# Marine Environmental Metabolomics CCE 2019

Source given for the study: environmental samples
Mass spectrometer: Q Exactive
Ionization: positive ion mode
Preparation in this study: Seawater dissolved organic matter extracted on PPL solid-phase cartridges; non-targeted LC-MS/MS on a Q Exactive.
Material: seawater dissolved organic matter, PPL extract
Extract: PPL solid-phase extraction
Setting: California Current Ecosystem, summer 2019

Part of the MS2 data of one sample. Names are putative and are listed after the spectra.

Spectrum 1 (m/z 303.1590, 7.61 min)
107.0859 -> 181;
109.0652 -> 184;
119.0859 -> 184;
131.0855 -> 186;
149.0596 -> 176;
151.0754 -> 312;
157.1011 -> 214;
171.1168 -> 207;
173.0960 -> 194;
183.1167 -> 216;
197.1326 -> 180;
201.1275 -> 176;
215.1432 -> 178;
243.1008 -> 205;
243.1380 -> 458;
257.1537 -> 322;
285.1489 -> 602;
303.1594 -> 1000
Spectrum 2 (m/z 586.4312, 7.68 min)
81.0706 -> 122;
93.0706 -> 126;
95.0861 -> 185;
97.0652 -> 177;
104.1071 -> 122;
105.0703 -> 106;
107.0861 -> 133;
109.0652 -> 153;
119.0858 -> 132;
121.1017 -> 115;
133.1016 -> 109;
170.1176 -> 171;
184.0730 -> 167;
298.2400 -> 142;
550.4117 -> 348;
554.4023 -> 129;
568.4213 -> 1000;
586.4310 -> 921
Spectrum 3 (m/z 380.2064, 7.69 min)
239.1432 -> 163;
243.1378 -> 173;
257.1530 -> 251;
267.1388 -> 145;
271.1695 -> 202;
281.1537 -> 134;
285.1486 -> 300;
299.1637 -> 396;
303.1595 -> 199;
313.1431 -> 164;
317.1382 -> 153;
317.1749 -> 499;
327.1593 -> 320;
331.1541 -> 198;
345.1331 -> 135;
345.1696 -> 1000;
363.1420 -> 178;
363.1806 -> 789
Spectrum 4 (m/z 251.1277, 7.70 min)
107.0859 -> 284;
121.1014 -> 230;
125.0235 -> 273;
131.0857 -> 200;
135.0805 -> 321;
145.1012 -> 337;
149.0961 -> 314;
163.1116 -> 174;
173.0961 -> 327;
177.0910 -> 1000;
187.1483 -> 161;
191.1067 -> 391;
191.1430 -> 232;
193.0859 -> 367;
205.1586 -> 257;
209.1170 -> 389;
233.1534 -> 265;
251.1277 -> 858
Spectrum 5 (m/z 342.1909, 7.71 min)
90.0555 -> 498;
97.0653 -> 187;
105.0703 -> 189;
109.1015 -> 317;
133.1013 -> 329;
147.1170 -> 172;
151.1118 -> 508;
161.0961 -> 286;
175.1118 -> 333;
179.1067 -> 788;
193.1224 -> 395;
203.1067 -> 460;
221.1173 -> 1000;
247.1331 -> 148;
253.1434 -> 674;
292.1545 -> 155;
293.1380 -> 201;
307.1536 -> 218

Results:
1 (303.1590): Composition C18H23O4+; not identified further.
Peak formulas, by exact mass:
- 107.0859: C8H11+
- 109.0652: C7H9O+
- 119.0859: C9H11+
- 131.0855: C10H11+
- 149.0596: C9H9O2+
- 151.0754: C9H11O2+
- 157.1011: C12H13+
- 171.1168: C13H15+
- 173.0960: C12H13O+
- 183.1167: C14H15+
- 197.1326: C15H17+
- 201.1275: C14H17O+
- 215.1432: C15H19O+ loss of C3H4O3
- 243.1380: C16H19O2+ loss of C2H4O2
- 257.1537: C17H21O2+ loss of CH2O2
- 285.1489: C18H21O3+ loss of H2O
- 303.1594: precursor
2 (586.4312): Tentative composition C32H60NO8+.
Peak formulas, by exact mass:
- 81.0706: C6H9+
- 93.0706: C7H9+
- 95.0861: C7H11+
- 97.0652: C6H9O+
- 104.1071: C5H14NO+
- 105.0703: C8H9+
- 107.0861: C8H11+
- 109.0652: C7H9O+
- 119.0858: C9H11+
- 121.1017: C9H13+
- 133.1016: C10H13+
- 170.1176: C9H16NO2+
- 184.0730: C9H12O4+•
- 550.4117: C32H56NO6+ loss of 2 H2O
- 568.4213: C32H58NO7+ loss of H2O
- 586.4310: precursor
3 (380.2064): C20H30NO6+; most likely C20H26O6 as [M+NH4]+. No structure assigned.
Peak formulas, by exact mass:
- 239.1432: C17H19O+
- 243.1378: C16H19O2+
- 267.1388: C18H19O2+
- 271.1695: C18H23O2+
- 281.1537: C19H21O2+ loss of CH9NO4
- 285.1486: C18H21O3+ loss of C2H9NO3
- 303.1595: C18H23O4+ loss of C2H7NO2
- 317.1749: C19H25O4+ loss of CH5NO2
- 327.1593: C20H23O4+ loss of 2 H2O + NH3
- 331.1541: C19H23O5+ loss of CH7NO
- 345.1696: C20H25O5+ loss of H2O + NH3
- 363.1806: C20H27O6+ loss of NH3
4 (251.1277): Composition C14H19O4+; not identified further.
Peak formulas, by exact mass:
- 107.0859: C8H11+
- 121.1014: C9H13+
- 125.0235: C6H5O3+
- 131.0857: C10H11+
- 135.0805: C9H11O+
- 149.0961: C10H13O+
- 163.1116: C11H15O+ loss of C3H4O3
- 173.0961: C12H13O+ loss of C2H6O3
- 177.0910: C11H13O2+ loss of C3H6O2
- 191.1067: C12H15O2+ loss of C2H4O2
- 193.0859: C11H13O3+ loss of C3H6O
- 209.1170: C12H17O3+ loss of C2H2O
- 251.1277: precursor
Candidates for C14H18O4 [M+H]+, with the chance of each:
- CCC=CC=CC1(C)OC(OC)=C(C(C)=O)C1=O, p=0.07
- CCC=CC=CC1(C)OC(C)=C(C(=O)OC)C1=O, p=0.07
- other, p=0.86
5 (342.1909): Composition C17H28NO6+; not identified further.
Peak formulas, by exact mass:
- 90.0555: C3H8NO2+
- 97.0653: C6H9O+
- 105.0703: C8H9+
- 109.1015: C8H13+
- 133.1013: C10H13+
- 147.1170: C11H15+
- 151.1118: C10H15O+
- 161.0961: C11H13O+
- 175.1118: C12H15O+
- 179.1067: C11H15O2+
- 193.1224: C12H17O2+
- 221.1173: C13H17O3+
- 247.1331: C15H19O3+ loss of C2H9NO3
- 253.1434: C14H21O4+ loss of C3H7NO2
- 292.1545: C16H22NO4+ loss of CH6O2
